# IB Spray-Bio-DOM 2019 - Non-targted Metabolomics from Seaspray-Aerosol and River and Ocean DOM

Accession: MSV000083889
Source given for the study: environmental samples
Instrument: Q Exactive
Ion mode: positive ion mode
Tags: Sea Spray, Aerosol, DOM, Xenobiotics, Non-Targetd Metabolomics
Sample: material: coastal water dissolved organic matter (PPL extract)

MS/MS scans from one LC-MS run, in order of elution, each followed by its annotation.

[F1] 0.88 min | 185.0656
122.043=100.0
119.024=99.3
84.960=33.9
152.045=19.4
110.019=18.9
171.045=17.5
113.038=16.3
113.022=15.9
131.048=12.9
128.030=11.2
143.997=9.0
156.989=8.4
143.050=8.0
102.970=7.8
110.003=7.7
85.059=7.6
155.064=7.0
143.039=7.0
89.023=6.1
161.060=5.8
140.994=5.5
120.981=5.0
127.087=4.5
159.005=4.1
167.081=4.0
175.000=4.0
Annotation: No annotation.

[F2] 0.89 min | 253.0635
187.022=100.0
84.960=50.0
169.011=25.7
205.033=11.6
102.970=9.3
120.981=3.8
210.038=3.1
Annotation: Not annotated.

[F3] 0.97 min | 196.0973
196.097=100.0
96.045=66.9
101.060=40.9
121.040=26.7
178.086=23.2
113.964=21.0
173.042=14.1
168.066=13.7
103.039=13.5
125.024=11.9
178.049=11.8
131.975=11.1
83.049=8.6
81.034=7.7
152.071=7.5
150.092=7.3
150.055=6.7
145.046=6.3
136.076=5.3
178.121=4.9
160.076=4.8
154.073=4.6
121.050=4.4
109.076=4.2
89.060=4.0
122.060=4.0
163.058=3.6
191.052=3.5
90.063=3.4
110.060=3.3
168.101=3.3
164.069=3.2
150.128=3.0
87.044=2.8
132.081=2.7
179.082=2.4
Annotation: The ion is C10H14NO3+.
Ranked candidates for C10H13NO3 [M+H]+: CC(CN=Cc1ccco1)CC(=O)O (in silico): 10%; CC(CCN=Cc1ccco1)C(=O)O (in silico): 4%; none of these: 86%
Peaks: 196.097: precursor; 178.086: C10H12NO2+ loss of H2O; 168.101: C9H14NO2+ loss of CO; 168.066: C8H10NO3+ loss of C2H4; 160.076: C10H10NO+ loss of 2 H2O; 152.071: C8H10NO2+ loss of C2H4O; 150.092: C9H12NO+ loss of CH2O2; 150.055: C8H8NO2+ loss of C2H6O; 136.076: C8H10NO+ loss of C2H4O2; 132.081: C9H10N+ loss of CH2O2 + H2O; 125.024: C6H5O3+ loss of C4H9N; 122.060: C7H8NO+ loss of C3H6O2; 110.060: C6H8NO+ loss of C4H6O2; 103.039: C4H7O3+ loss of C6H7N; 101.060: C5H9O2+ loss of C5H5NO; 96.045: C5H6NO+ loss of C5H8O2; 89.060: C4H9O2+ loss of C6H5NO; 87.044: C4H7O2+ loss of C6H7NO; 83.049: C5H7O+ loss of C5H7NO2; 81.034: C5H5O+ loss of C5H9NO2

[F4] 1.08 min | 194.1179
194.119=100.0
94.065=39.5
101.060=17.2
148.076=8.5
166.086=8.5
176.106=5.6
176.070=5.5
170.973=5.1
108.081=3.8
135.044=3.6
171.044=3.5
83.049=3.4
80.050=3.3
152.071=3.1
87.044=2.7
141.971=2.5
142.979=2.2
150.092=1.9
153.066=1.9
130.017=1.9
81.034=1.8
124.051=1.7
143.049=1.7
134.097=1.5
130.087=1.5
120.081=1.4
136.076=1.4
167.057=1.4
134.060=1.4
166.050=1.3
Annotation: The ion is C11H16NO2+.
Peaks: 194.119: precursor; 176.106: C11H14NO+ loss of H2O; 166.086: C9H12NO2+ loss of C2H4; 152.071: C8H10NO2+ loss of C3H6; 150.092: C9H12NO+ loss of C2H4O; 148.076: C9H10NO+ loss of C2H6O; 135.044: C8H7O2+ loss of C3H9N; 108.081: C7H10N+ loss of C4H6O2; 101.060: C5H9O2+ loss of C6H7N; 94.065: C6H8N+ loss of C5H8O2; 87.044: C4H7O2+ loss of C7H9N; 83.049: C5H7O+ loss of C6H9NO; 81.034: C5H5O+ loss of C6H11NO; 80.050: C5H6N+ loss of C6H10O2

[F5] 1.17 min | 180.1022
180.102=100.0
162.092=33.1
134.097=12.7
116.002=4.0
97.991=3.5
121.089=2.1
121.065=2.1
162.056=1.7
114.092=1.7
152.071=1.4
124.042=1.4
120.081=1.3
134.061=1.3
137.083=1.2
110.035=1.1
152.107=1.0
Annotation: C10H14NO2+; most likely C10H13NO2 as [M+H]+. No structure assigned.
Ranked candidates for C10H13NO2 [M+H]+: fusaric acid, CCCCc1ccc(C(=O)O)nc1: 20%; 3-(5-ethyl-2-pyridinyl)propanoic acid, CCc1ccc(CCC(=O)O)nc1: 4%; none of these: 76%
Peaks: 180.102: precursor; 162.092: C10H12NO+ loss of H2O; 152.071: C8H10NO2+ loss of C2H4; 134.097: C9H12N+ loss of CH2O2; 121.065: C8H9O+ loss of C2H5NO; 114.092: C6H12NO+ loss of C4H2O

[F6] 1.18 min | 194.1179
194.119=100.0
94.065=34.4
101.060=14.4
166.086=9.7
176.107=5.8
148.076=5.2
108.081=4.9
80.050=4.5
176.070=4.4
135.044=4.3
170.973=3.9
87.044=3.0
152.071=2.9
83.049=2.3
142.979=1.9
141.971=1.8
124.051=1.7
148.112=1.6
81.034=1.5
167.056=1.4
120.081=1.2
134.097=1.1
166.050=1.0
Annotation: The ion is C11H16NO2+.
Peaks: 194.119: precursor; 176.107: C11H14NO+ loss of H2O; 166.086: C9H12NO2+ loss of C2H4; 152.071: C8H10NO2+ loss of C3H6; 148.112: C10H14N+ loss of CH2O2; 148.076: C9H10NO+ loss of C2H6O; 135.044: C8H7O2+ loss of C3H9N; 108.081: C7H10N+ loss of C4H6O2; 101.060: C5H9O2+ loss of C6H7N; 94.065: C6H8N+ loss of C5H8O2; 87.044: C4H7O2+ loss of C7H9N; 83.049: C5H7O+ loss of C6H9NO; 81.034: C5H5O+ loss of C6H11NO; 80.050: C5H6N+ loss of C6H10O2

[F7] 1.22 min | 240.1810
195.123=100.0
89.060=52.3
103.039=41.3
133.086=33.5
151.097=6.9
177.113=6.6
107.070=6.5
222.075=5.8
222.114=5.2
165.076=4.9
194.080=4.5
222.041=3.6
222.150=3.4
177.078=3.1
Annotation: C10H26NO5+; most likely C10H22O5 as [M+NH4]+. No structure assigned.
Ranked candidates for C10H22O5 [M+NH4]+: 3,6,9,12-Tetraoxatetradecan-1-ol, CCOCCOCCOCCOCCO: 43%; none of these: 57%
Peaks: 195.123: C8H19O5+ loss of C2H7N; 177.113: C8H17O4+ loss of C2H9NO; 151.097: C6H15O4+ loss of C4H11NO; 107.070: C4H11O3+ loss of C6H15NO2; 103.039: C4H7O3+ loss of C6H19NO2; 89.060: C4H9O2+ loss of C6H17NO3

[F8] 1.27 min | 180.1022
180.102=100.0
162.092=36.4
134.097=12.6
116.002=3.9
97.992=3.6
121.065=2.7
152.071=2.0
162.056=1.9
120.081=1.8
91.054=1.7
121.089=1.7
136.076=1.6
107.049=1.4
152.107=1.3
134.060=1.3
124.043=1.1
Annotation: C10H14NO2+; most likely C10H13NO2 as [M+H]+. No structure assigned.
Ranked candidates for C10H13NO2 [M+H]+: fusaric acid, CCCCc1ccc(C(=O)O)nc1: 20%; 3-(5-ethyl-2-pyridinyl)propanoic acid, CCc1ccc(CCC(=O)O)nc1: 4%; none of these: 76%
Peaks: 180.102: precursor; 162.092: C10H12NO+ loss of H2O; 152.071: C8H10NO2+ loss of C2H4; 136.076: C8H10NO+ loss of C2H4O; 134.097: C9H12N+ loss of CH2O2; 121.065: C8H9O+ loss of C2H5NO; 120.081: C8H10N+ loss of C2H4O2; 91.054: C7H7+ loss of C3H7NO2

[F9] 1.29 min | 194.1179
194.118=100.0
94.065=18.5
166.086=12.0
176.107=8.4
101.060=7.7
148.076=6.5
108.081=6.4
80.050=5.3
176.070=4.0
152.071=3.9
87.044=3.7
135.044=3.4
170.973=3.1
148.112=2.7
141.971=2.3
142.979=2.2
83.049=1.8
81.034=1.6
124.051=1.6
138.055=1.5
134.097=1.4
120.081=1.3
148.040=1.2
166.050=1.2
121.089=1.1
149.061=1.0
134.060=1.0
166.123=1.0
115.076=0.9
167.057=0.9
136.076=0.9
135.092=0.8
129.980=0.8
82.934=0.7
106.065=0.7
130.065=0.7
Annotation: The ion is C11H16NO2+.
Peaks: 194.118: precursor; 176.107: C11H14NO+ loss of H2O; 166.123: C10H16NO+ loss of CO; 166.086: C9H12NO2+ loss of C2H4; 152.071: C8H10NO2+ loss of C3H6; 149.061: C9H9O2+ loss of C2H7N; 148.112: C10H14N+ loss of CH2O2; 148.076: C9H10NO+ loss of C2H6O; 138.055: C7H8NO2+ loss of C4H8; 136.076: C8H10NO+ loss of C3H6O; 135.044: C8H7O2+ loss of C3H9N; 134.097: C9H12N+ loss of C2H4O2; 134.060: C8H8NO+ loss of C3H8O; 120.081: C8H10N+ loss of C3H6O2; 115.076: C6H11O2+ loss of C5H5N; 108.081: C7H10N+ loss of C4H6O2; 101.060: C5H9O2+ loss of C6H7N; 94.065: C6H8N+ loss of C5H8O2; 87.044: C4H7O2+ loss of C7H9N; 83.049: C5H7O+ loss of C6H9NO; 81.034: C5H5O+ loss of C6H11NO; 80.050: C5H6N+ loss of C6H10O2

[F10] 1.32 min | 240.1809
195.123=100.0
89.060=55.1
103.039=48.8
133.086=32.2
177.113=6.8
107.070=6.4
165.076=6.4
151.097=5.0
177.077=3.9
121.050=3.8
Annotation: C10H26NO5+; most likely C10H22O5 as [M+NH4]+. No structure assigned.
Ranked candidates for C10H22O5 [M+NH4]+: 3,6,9,12-Tetraoxatetradecan-1-ol, CCOCCOCCOCCOCCO: 43%; none of these: 57%
Peaks: 195.123: C8H19O5+ loss of C2H7N; 177.113: C8H17O4+ loss of C2H9NO; 151.097: C6H15O4+ loss of C4H11NO; 107.070: C4H11O3+ loss of C6H15NO2; 103.039: C4H7O3+ loss of C6H19NO2; 89.060: C4H9O2+ loss of C6H17NO3

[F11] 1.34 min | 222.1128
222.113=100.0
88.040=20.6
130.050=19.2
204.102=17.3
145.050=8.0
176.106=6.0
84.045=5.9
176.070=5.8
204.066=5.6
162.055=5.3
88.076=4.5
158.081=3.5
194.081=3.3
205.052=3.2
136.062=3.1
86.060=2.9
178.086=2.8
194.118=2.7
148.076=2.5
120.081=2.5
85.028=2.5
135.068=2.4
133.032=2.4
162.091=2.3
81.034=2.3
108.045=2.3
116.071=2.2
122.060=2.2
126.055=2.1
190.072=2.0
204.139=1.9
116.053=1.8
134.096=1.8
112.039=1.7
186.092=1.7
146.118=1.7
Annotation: The ion is C12H16NO3+.
Peaks: 222.113: precursor; 204.102: C12H14NO2+ loss of H2O; 194.118: C11H16NO2+ loss of CO; 194.081: C10H12NO3+ loss of C2H4; 186.092: C12H12NO+ loss of 2 H2O; 178.086: C10H12NO2+ loss of C2H4O; 176.070: C10H10NO2+ loss of C2H6O; 162.091: C10H12NO+ loss of C2H4O2; 162.055: C9H8NO2+ loss of C3H8O; 158.081: C7H12NO3+ loss of C5H4; 148.076: C9H10NO+ loss of C3H6O2; 135.068: C8H9NO+•; 134.096: C9H12N+ loss of C3H4O3; 130.050: C5H8NO3+ loss of C7H8; 126.055: C6H8NO2+ loss of C6H8O; 122.060: C7H8NO+ loss of C5H8O2; 120.081: C8H10N+ loss of C4H6O3; 116.071: C5H10NO2+ loss of C7H6O; 112.039: C5H6NO2+ loss of C7H10O; 108.045: C6H6NO+ loss of C6H10O2; 88.076: C4H10NO+ loss of C8H6O2; 88.040: C3H6NO2+ loss of C9H10O; 86.060: C4H8NO+ loss of C8H8O2; 85.028: C4H5O2+ loss of C8H11NO; 84.045: C4H6NO+ loss of C8H10O2; 81.034: C5H5O+ loss of C7H11NO2

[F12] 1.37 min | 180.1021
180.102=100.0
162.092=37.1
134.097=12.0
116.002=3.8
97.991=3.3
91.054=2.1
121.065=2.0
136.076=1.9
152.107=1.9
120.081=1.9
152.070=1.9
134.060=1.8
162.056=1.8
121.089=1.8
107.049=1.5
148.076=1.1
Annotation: C10H14NO2+; most likely C10H13NO2 as [M+H]+. No structure assigned.
Ranked candidates for C10H13NO2 [M+H]+: fusaric acid, CCCCc1ccc(C(=O)O)nc1: 20%; 3-(5-ethyl-2-pyridinyl)propanoic acid, CCc1ccc(CCC(=O)O)nc1: 4%; none of these: 76%
Peaks: 180.102: precursor; 162.092: C10H12NO+ loss of H2O; 152.107: C9H14NO+ loss of CO; 152.070: C8H10NO2+ loss of C2H4; 136.076: C8H10NO+ loss of C2H4O; 134.097: C9H12N+ loss of CH2O2; 134.060: C8H8NO+ loss of C2H6O; 121.065: C8H9O+ loss of C2H5NO; 120.081: C8H10N+ loss of C2H4O2; 91.054: C7H7+ loss of C3H7NO2

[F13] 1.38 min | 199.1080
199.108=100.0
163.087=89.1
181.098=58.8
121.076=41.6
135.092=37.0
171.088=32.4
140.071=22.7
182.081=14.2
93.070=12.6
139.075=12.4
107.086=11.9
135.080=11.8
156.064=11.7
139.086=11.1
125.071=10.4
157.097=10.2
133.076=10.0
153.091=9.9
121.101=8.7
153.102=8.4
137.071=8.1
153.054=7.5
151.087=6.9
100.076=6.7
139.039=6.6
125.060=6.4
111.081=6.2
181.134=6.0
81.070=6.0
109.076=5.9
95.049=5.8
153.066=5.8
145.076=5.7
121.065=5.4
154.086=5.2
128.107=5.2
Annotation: C9H15N2O3+; most likely C9H14N2O3 as [M+H]+. No structure assigned.
Ranked candidates for C9H14N2O3 [M+H]+: 2-Methyl-3-(2',3',4'-trihydroxybutyl)pyrazine, Cc1nccnc1CC(O)C(O)CO: 26%; 4-(6-methylpyrazin-2-yl)butane-1,2,3-triol, Cc1cncc(CC(O)C(O)CO)n1: 13%; none of these: 61%
Peaks: 199.108: precursor; 182.081: C9H12NO3+ loss of NH3; 181.098: C9H13N2O2+ loss of H2O; 163.087: C9H11N2O+ loss of 2 H2O; 157.097: C7H13N2O2+ loss of C2H2O; 154.086: C8H12NO2+ loss of CH3NO; 153.102: C8H13N2O+ loss of CH2O2; 153.066: C7H9N2O2+ loss of C2H6O; 153.054: C8H9O3+ loss of CH6N2; 151.087: C8H11N2O+ loss of CH4O2; 145.076: C9H9N2+ loss of 3 H2O; 140.071: C7H10NO2+ loss of C2H5NO; 139.086: C7H11N2O+ loss of C2H4O2; 139.075: C8H11O2+ loss of CH4N2O; 139.039: C7H7O3+ loss of C2H8N2; 137.071: C7H9N2O+ loss of C2H6O2; 135.092: C8H11N2+ loss of CH2O2 + H2O; 128.107: C7H14NO+ loss of C2HNO2; 125.071: C6H9N2O+ loss of C3H6O2; 125.060: C7H9O2+ loss of C2H6N2O; 121.076: C7H9N2+ loss of C2H6O3; 121.065: C8H9O+ loss of CH6N2O2; 111.081: C7H11O+ loss of C2H4N2O2; 109.076: C6H9N2+ loss of C3H6O3; 107.086: C8H11+ loss of CH4N2O3; 100.076: C5H10NO+ loss of C4H5NO2; 95.049: C6H7O+ loss of C3H8N2O2; 93.070: C7H9+ loss of C2H6N2O3; 81.070: C6H9+ loss of C3H6N2O3

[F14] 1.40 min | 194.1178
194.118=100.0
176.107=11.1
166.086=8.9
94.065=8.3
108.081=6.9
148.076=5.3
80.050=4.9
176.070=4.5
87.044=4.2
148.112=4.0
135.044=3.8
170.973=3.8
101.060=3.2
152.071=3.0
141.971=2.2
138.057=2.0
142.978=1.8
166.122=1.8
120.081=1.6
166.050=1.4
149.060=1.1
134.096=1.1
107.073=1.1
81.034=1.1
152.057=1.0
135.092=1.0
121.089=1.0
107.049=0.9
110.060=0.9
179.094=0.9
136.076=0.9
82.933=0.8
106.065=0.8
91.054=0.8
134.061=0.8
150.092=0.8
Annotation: The ion is C11H16NO2+.
Peaks: 194.118: precursor; 176.107: C11H14NO+ loss of H2O; 166.122: C10H16NO+ loss of CO; 166.086: C9H12NO2+ loss of C2H4; 152.071: C8H10NO2+ loss of C3H6; 150.092: C9H12NO+ loss of C2H4O; 149.060: C9H9O2+ loss of C2H7N; 148.112: C10H14N+ loss of CH2O2; 148.076: C9H10NO+ loss of C2H6O; 136.076: C8H10NO+ loss of C3H6O; 135.044: C8H7O2+ loss of C3H9N; 134.096: C9H12N+ loss of C2H4O2; 134.061: C8H8NO+ loss of C3H8O; 120.081: C8H10N+ loss of C3H6O2; 110.060: C6H8NO+ loss of C5H8O; 108.081: C7H10N+ loss of C4H6O2; 107.049: C7H7O+ loss of C4H9NO; 106.065: C7H8N+ loss of C4H8O2; 101.060: C5H9O2+ loss of C6H7N; 94.065: C6H8N+ loss of C5H8O2; 91.054: C7H7+ loss of C4H9NO2; 87.044: C4H7O2+ loss of C7H9N; 81.034: C5H5O+ loss of C6H11NO; 80.050: C5H6N+ loss of C6H10O2

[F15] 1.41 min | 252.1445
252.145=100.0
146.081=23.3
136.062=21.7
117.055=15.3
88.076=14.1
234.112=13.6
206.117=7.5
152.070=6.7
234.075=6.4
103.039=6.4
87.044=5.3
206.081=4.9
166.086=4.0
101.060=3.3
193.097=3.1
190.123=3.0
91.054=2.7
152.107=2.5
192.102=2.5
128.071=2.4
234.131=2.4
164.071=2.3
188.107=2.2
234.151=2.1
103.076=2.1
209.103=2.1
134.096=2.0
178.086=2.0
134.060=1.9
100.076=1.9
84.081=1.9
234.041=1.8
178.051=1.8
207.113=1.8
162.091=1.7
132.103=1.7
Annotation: The ion is C10H22NO6+. This ion alone may not settle the call.
Peaks: 252.145: precursor; 209.103: C8H17O6+ loss of C2H5N; 166.086: C9H12NO2+ loss of CH10O4; 164.071: C9H10NO2+ loss of CH12O4; 162.091: C10H12NO+ loss of H10O5; 152.107: C9H14NO+ loss of CH8O5; 152.070: C8H10NO2+ loss of C2H12O4; 146.081: C6H12NO3+ loss of C4H10O3; 134.096: C9H12N+ loss of CH10O6; 134.060: C8H8NO+ loss of C2H14O5; 132.103: C6H14NO2+ loss of C4H8O4; 128.071: C6H10NO2+ loss of C4H12O4; 117.055: C5H9O3+ loss of C5H13NO3; 103.076: C5H11O2+ loss of C5H11NO4; 103.039: C4H7O3+ loss of C6H15NO3; 101.060: C5H9O2+ loss of C5H13NO4; 100.076: C5H10NO+ loss of C5H12O5; 91.054: C7H7+ loss of C3H15NO6; 88.076: C4H10NO+ loss of C6H12O5; 87.044: C4H7O2+ loss of C6H15NO4; 84.081: C5H10N+ loss of C5H12O6

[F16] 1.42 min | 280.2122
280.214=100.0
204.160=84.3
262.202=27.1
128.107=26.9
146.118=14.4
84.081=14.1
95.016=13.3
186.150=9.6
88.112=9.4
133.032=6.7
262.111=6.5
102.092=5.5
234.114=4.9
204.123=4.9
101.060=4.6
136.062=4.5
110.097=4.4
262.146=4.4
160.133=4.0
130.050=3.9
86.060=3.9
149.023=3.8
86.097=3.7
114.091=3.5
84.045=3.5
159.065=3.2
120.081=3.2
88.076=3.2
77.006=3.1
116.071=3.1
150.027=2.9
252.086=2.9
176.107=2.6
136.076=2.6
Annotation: C13H30NO5+; most likely C13H29NO5 as [M+H]+. No structure assigned.
Peaks: 280.214: precursor; 262.202: C13H28NO4+ loss of H2O; 204.160: C10H22NO3+ loss of C3H8O2; 186.150: C10H20NO2+ loss of C3H10O3; 160.133: C8H18NO2+ loss of C5H12O3; 146.118: C7H16NO2+ loss of C6H14O3; 130.050: C5H8NO3+ loss of C8H22O2; 128.107: C7H14NO+ loss of C6H16O4; 114.091: C6H12NO+ loss of C7H18O4; 110.097: C7H12N+ loss of C6H18O5; 102.092: C5H12NO+ loss of C8H18O4; 101.060: C5H9O2+ loss of C8H21NO3; 88.112: C5H14N+ loss of C8H16O5; 86.097: C5H12N+ loss of C8H18O5; 86.060: C4H8NO+ loss of C9H22O4; 84.081: C5H10N+ loss of C8H20O5; 84.045: C4H6NO+ loss of C9H24O4

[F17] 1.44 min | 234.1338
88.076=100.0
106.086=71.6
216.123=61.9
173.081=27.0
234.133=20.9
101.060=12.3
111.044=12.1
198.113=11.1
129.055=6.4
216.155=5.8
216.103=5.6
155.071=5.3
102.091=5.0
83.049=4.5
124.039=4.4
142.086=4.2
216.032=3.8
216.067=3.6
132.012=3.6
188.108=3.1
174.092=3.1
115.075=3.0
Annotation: C10H20NO5+; most likely C10H19NO5 as [M+H]+. No structure assigned.
Ranked candidates for C10H19NO5 [M+H]+: O=C(O)CCCCC(=O)OCCNCCO (in silico): 8%; 6-[bis(2-hydroxyethyl)amino]-6-oxohexanoic acid, O=C(O)CCCCC(=O)N(CCO)CCO (in silico): 4%; none of these: 88%
Peaks: 234.133: precursor; 216.123: C10H18NO4+ loss of H2O; 198.113: C10H16NO3+ loss of 2 H2O; 173.081: C8H13O4+ loss of C2H7NO; 155.071: C8H11O3+ loss of C2H9NO2; 142.086: C7H12NO2+ loss of C3H8O3; 129.055: C6H9O3+ loss of C4H11NO2; 124.039: C6H6NO2+ loss of C4H14O3; 111.044: C6H7O2+ loss of C4H13NO3; 106.086: C4H12NO2+ loss of C6H8O3; 102.091: C5H12NO+ loss of C5H8O4; 101.060: C5H9O2+ loss of C5H11NO3; 88.076: C4H10NO+ loss of C6H10O4; 83.049: C5H7O+ loss of C5H13NO4

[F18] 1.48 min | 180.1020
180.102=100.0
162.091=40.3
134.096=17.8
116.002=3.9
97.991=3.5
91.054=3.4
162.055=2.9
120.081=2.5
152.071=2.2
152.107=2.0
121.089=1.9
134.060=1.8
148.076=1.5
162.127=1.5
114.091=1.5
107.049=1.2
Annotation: C10H14NO2+; most likely C10H13NO2 as [M+H]+. No structure assigned.
Ranked candidates for C10H13NO2 [M+H]+: fusaric acid, CCCCc1ccc(C(=O)O)nc1: 20%; 3-(5-ethyl-2-pyridinyl)propanoic acid, CCc1ccc(CCC(=O)O)nc1: 4%; none of these: 76%
Peaks: 180.102: precursor; 162.091: C10H12NO+ loss of H2O; 152.107: C9H14NO+ loss of CO; 152.071: C8H10NO2+ loss of C2H4; 134.096: C9H12N+ loss of CH2O2; 134.060: C8H8NO+ loss of C2H6O; 120.081: C8H10N+ loss of C2H4O2; 91.054: C7H7+ loss of C3H7NO2
